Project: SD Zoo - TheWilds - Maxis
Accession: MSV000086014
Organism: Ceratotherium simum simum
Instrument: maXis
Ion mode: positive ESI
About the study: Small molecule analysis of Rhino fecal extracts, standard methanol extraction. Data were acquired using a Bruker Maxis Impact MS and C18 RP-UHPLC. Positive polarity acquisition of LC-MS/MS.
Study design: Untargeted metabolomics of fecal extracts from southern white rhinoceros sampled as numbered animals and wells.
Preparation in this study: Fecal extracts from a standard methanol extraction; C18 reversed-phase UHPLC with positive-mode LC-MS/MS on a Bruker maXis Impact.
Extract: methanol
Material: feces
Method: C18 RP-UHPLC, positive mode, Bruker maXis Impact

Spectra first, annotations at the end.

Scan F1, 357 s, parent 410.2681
Big peaks: 238.2536 [C16H32N+ loss of C3H9O6P]
Mid-size peaks: 239.2570, 256.2665 [C16H34NO+ loss of C3H7O5P]
Small peaks: 84.0838, 137.0951, 142.0261 [C2H9NO4P+], 145.1038, 155.0101 [C3H8O5P+], 179.0690, 189.1647, 203.1853, 237.1138, 257.2660, 267.1287, 336.2328 [C16H35NO4P+ loss of C3H6O2]
Scan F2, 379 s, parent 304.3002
Big peaks: 91.0547 [C7H7+], 212.2374 [C14H30N+ loss of C7H8], 304.3010 [C21H38N+ precursor]
Small peaks: 92.0581, 213.2393
Scan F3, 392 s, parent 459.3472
Big peaks: 177.1642 [C13H21+], 187.1485 [C14H19+], 201.1642 [C15H21+], 233.1532 [C15H21O2+], 247.1712 [C16H23O2+]
Mid-size peaks: 109.1021 [C8H13+], 119.0857 [C9H11+], 133.1002 [C10H13+], 135.1166 [C10H15+], 145.1019 [C11H13+], 147.1162 [C11H15+], 149.1313 [C11H17+], 161.1323 [C12H17+], 163.1487 [C12H19+], 173.1316 [C13H17+], 175.1488 [C13H19+], 178.1667, 189.1656 [C14H21+], 202.1699, 203.1789 [C15H23+], 423.3256 [C29H43O2+ loss of 2 H2O]
Small peaks: 95.0852 [C7H11+], 105.0721 [C8H9+], 107.0839, 121.1009 [C9H13+], 131.0867 [C10H11+], 148.1203, 185.1338 [C14H17+], 188.1508, 205.1223 [C13H17O2+], 211.1480 [C16H19+], 229.1650, 229.1965 [C17H25+], 234.1562, 248.1753, 251.1648 [C15H23O3+]
Scan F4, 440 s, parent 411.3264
Big peaks: 411.3260 [C28H43O2+ precursor]
Small peaks: 95.0861 [C7H11+], 109.1002 [C8H13+], 119.0857 [C9H11+], 121.0999 [C9H13+], 123.0427, 123.0825 [C8H11O+], 133.1018 [C10H13+], 135.0795 [C9H11O+], 147.1171 [C11H15+], 149.0574, 159.1190 [C12H15+], 161.0945, 161.1313 [C12H17+], 163.0717, 175.1111 [C12H15O+], 175.1478 [C13H19+], 176.1515, 179.0688, 181.0808, 189.1286 [C13H17O+], 189.1628 [C14H21+], 203.1442 [C14H19O+], 203.1818 [C15H23+], 204.1476, 209.0799, 217.1592 [C15H21O+ loss of C13H22O], 218.1672, 223.0950, 237.1120, 241.1574 [C17H21O+ loss of C11H22O], 368.2675, 369.2783 [C25H37O2+ loss of C3H6]
Scan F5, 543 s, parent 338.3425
Big peaks: 83.0863 [C6H11+], 93.0707 [C7H9+], 95.0861 [C7H11+], 97.0657 [C6H9O+], 97.1020 [C7H13+], 100.0766 [C5H10NO+], 107.0865 [C8H11+], 109.1016 [C8H13+], 111.0810 [C7H11O+], 114.0916 [C6H12NO+], 121.1018 [C9H13+], 135.1173 [C10H15+], 149.1330 [C11H17+ loss of C11H27NO], 338.3420 [C22H44NO+ precursor]
Mid-size peaks: 69.0708 [C5H9+], 71.0862 [C5H11+], 79.0549 [C6H7+], 81.0703 [C6H9+], 85.1027 [C6H13+], 86.0606 [C4H8NO+], 111.1171 [C8H15+], 123.1170 [C9H15+], 125.0965 [C8H13O+], 128.1076 [C7H14NO+], 139.1125 [C9H15O+ loss of C13H29N], 142.1233 [C8H16NO+ loss of C14H28], 153.1281 [C10H17O+ loss of C12H27N], 156.1378 [C9H18NO+ loss of C13H26], 163.1486 [C12H19+ loss of C10H25NO], 170.1542 [C10H20NO+ loss of C12H24], 177.1644 [C13H21+ loss of C9H23NO], 191.1794, 296.3315 [C20H42N+ loss of C2H2O], 303.3046 [C22H39+ loss of H2O + NH3], 321.3159 [C22H41O+ loss of NH3]
Small peaks: 167.1438 [C11H19O+ loss of C11H25N]
Scan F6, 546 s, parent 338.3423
Big peaks: 83.0862 [C6H11+], 95.0858 [C7H11+], 97.1016 [C7H13+], 121.1015 [C9H13+], 135.1170 [C10H15+], 149.1331 [C11H17+ loss of C11H27NO], 338.3421 [C22H44NO+ precursor]
Mid-size peaks: 69.0706 [C5H9+], 79.0546 [C6H7+], 81.0701 [C6H9+], 86.0601 [C4H8NO+], 93.0705 [C7H9+], 97.0652 [C6H9O+], 100.0762 [C5H10NO+], 107.0858 [C8H11+], 109.1015 [C8H13+], 111.0810 [C7H11O+], 111.1174 [C8H15+], 114.0919 [C6H12NO+], 123.1174 [C9H15+], 125.0959 [C8H13O+], 128.1070 [C7H14NO+], 139.1121 [C9H15O+ loss of C13H29N], 142.1233 [C8H16NO+ loss of C14H28], 153.1275 [C10H17O+ loss of C12H27N], 156.1378 [C9H18NO+ loss of C13H26], 163.1481 [C12H19+ loss of C10H25NO], 170.1549 [C10H20NO+ loss of C12H24], 177.1635 [C13H21+ loss of C9H23NO], 296.3310 [C20H42N+ loss of C2H2O], 303.3052 [C22H39+ loss of H2O + NH3], 321.3151 [C22H41O+ loss of NH3]
Small peaks: 85.1020 [C6H13+], 137.1332 [C10H17+], 167.1433 [C11H19O+ loss of C11H25N], 191.1790
Scan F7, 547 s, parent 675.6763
Big peaks: 338.3414 [C22H44NO+]
Mid-size peaks: 303.3060 [C22H39+], 321.3162 [C22H41O+], 339.3447
Small peaks: 83.0878, 95.0863 [C7H11+], 97.1017 [C7H13+], 114.0926 [C6H12NO+], 121.1012, 123.0410, 125.0957 [C8H13O+], 125.1329 [C9H17+], 135.1156, 137.0593, 149.1321 [C11H17+], 150.1414, 181.0854, 193.0875, 197.0773, 209.0803, 211.0951, 233.2244, 237.1120, 282.2814, 295.1503, 304.3074, 313.1602, 322.3164, 329.1585, 337.1660, 339.1432, 340.3500, 341.1619, 369.1919, 385.1889, 673.3696
Scan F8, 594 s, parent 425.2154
Big peaks: 123.0416, 181.0837 [C8H14NaO3+], 195.0998 [C9H16NaO3+], 237.1100, 295.1517
Mid-size peaks: 121.0630 [C6H10NaO+], 137.0579, 151.0749, 177.0887 [C9H14NaO2+], 179.0680 [C8H12NaO3+], 179.1058, 184.8891, 193.0844, 205.0835 [C10H14NaO3+], 209.0775 [C9H14NaO4+], 219.0973, 221.1174, 223.0947 [C10H16NaO4+], 235.1291 [C12H20NaO3+ loss of C8H14O5], 251.1269, 255.1205 [C11H20NaO5+ loss of C9H14O3], 293.1343 [C14H22NaO5+ loss of C6H12O3], 307.1540, 351.1748, 365.1946 [C18H30NaO6+ loss of C2H4O2], 423.2022, 423.2323, 425.2093
Small peaks: 163.0730 [C8H12NaO2+], 165.0524 [C7H10NaO3+], 183.0614 [C7H12NaO4+], 235.1004, 238.1144, 249.1122 [C12H18NaO4+ loss of C8H16O4], 253.1405 [C12H22NaO4+ loss of C8H12O4], 277.1385
Scan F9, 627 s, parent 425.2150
Big peaks: 123.0417, 237.1098, 295.1525
Mid-size peaks: 137.0574, 151.0734 [C7H12NaO2+], 177.0891 [C9H14NaO2+], 179.0681 [C8H12NaO3+], 179.1058, 181.0824 [C8H14NaO3+], 193.0841 [C9H14NaO3+], 195.0991 [C9H16NaO3+], 209.0808, 221.1186 [C13H17O3+], 223.0953, 235.1306 [C12H20NaO3+ loss of C8H14O5], 238.1152, 239.0908, 253.1426, 255.1220, 293.1338 [C14H22NaO5+ loss of C6H12O3], 423.2110, 423.2286, 425.2122 [C20H34NaO8+ precursor]
Small peaks: 121.0596, 125.0200 [C4H6NaO3+], 163.0757 [C10H11O2+], 165.0537, 183.0627 [C7H12NaO4+], 197.0786 [C8H14NaO4+], 251.1274, 267.1209, 291.1589, 311.1492, 335.1856, 351.1776, 365.1942 [C18H30NaO6+ loss of C2H4O2]
Scan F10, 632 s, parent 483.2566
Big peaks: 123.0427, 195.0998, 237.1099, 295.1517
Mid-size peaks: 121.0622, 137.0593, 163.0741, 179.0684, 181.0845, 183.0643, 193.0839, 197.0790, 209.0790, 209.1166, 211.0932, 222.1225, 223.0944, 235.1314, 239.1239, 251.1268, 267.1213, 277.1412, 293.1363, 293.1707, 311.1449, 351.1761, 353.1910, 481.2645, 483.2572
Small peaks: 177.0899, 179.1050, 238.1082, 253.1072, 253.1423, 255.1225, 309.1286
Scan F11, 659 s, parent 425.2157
Big peaks: 237.1102
Mid-size peaks: 123.0414, 179.0691, 181.0839 [C8H14NaO3+], 193.0833 [C9H14NaO3+], 195.1004, 235.1304 [C12H20NaO3+ loss of C8H14O5], 238.1136, 295.1516 [C14H24NaO5+ loss of C6H10O3], 425.2154 [C20H34NaO8+ precursor]
Small peaks: 121.0623 [C6H10NaO+], 137.0584, 151.0729 [C7H12NaO2+], 163.0724 [C8H12NaO2+], 165.0521 [C7H10NaO3+], 177.0892 [C9H14NaO2+], 179.1043 [C9H16NaO2+], 183.0625 [C7H12NaO4+], 197.0806, 209.0752, 223.0939 [C10H16NaO4+], 239.0899, 251.1265, 253.1414 [C12H22NaO4+ loss of C8H12O4], 255.1205 [C11H20NaO5+ loss of C9H14O3], 265.1032 [C12H18NaO5+ loss of C8H16O3], 267.1239, 277.1404 [C14H22NaO4+ loss of C6H12O4], 293.1348 [C14H22NaO5+ loss of C6H12O3], 296.1560, 307.1488, 311.1464 [C14H24NaO6+ loss of C6H10O2], 351.1817, 365.1588 [C17H26NaO7+ loss of C3H8O], 365.2036, 423.2326
Scan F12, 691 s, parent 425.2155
Big peaks: 237.1092, 295.1534
Mid-size peaks: 123.0434, 137.0584, 151.0722 [C7H12NaO2+], 163.0743, 177.0893 [C9H14NaO2+], 179.0697, 179.1045 [C9H16NaO2+], 181.0833 [C8H14NaO3+], 183.0634 [C7H12NaO4+], 193.0833 [C9H14NaO3+], 195.1002, 197.0795, 209.0794, 223.0948, 235.1310, 238.1141, 365.1901, 423.1981, 423.2351, 425.2178 [C20H34NaO8+ precursor]
Small peaks: 165.0514 [C7H10NaO3+], 207.0993 [C10H16NaO3+], 219.0234, 221.1158, 251.1237 [C12H20NaO4+ loss of C8H14O4], 253.1037 [C11H18NaO5+ loss of C9H16O3], 253.1396 [C12H22NaO4+ loss of C8H12O4], 255.1224, 277.1433 [C14H22NaO4+ loss of C6H12O4], 293.1381 [C14H22NaO5+ loss of C6H12O3], 307.1525, 309.1677, 349.1621, 351.1797
Scan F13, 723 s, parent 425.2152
Big peaks: 123.0416, 237.1103
Mid-size peaks: 137.0575, 179.0686 [C8H12NaO3+], 181.0841 [C8H14NaO3+], 183.0627 [C7H12NaO4+], 193.0859, 195.0977 [C9H16NaO3+], 235.1318, 238.1143, 255.1229, 293.1365 [C14H22NaO5+ loss of C6H12O3], 295.1515 [C14H24NaO5+ loss of C6H10O3], 423.2098, 423.2283, 425.2125
Small peaks: 121.0629 [C6H10NaO+], 151.0723 [C7H12NaO2+], 158.9654, 163.0753, 165.0528 [C7H10NaO3+], 177.0899, 197.0794, 197.1158, 221.1143 [C11H18NaO3+], 223.0923 [C10H16NaO4+], 239.0925, 251.1279, 253.1425, 267.1203 [C12H20NaO5+ loss of C8H14O3], 283.1151 [C12H20NaO6+ loss of C8H14O2], 307.1528, 349.1611 [C17H26NaO6+ loss of C3H8O2], 351.1786, 365.1947 [C18H30NaO6+ loss of C2H4O2], 367.1726

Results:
F1 (410.2681): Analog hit: LPE O-18:1 | [M+H]+ | delta -56.0626 | -C4H8. That gives C19H40NO6P ([M+H]+). Reads as C4H8 fewer (shorter chain). The formula is firmer than the structure.
F2 (304.3002): [M]+ of C21H38N: Benzododecinium, CCCCCCCCCCCC[N+](C)(C)Cc1ccccc1, or an isomer much like it. Class: Benzene and substituted derivatives. (p = 0.96).
Candidates for C21H38N [M]+, with the chance of each: Benzododecinium, CCCCCCCCCCCC[N+](C)(C)Cc1ccccc1, p=0.96; other, p=0.04
F3 (459.3472): Ion C29H47O4+, likely [M+H]+ of C29H46O4; structure open. Class: Prenol lipids.
F4 (411.3264): The ion is C28H43O2+. (p = 0.91)
F5 (338.3425): The ion is C22H44NO+. Class: Fatty Acyls. (p = 1.00)
F6 (338.3423): The ion is C22H44NO+. Class: Fatty Acyls.
F7 (675.6763): The ion is C44H87N2O2+. Class: Fatty Acyls. (p = 0.99)
F8 (425.2154): Ion C20H34NaO8+, likely [M+Na]+ of C20H34O8; structure open.
F9 (425.2150): Ion C20H34NaO8+, likely [M+Na]+ of C20H34O8; structure open.
F10 (483.2566): Unassigned.
F11 (425.2157): Ion C20H34NaO8+, likely [M+Na]+ of C20H34O8; structure open.
F12 (425.2155): Ion C20H34NaO8+, likely [M+Na]+ of C20H34O8; structure open.
F13 (425.2152): Ion C20H34NaO8+, likely [M+Na]+ of C20H34O8; structure open. (p = 0.90)
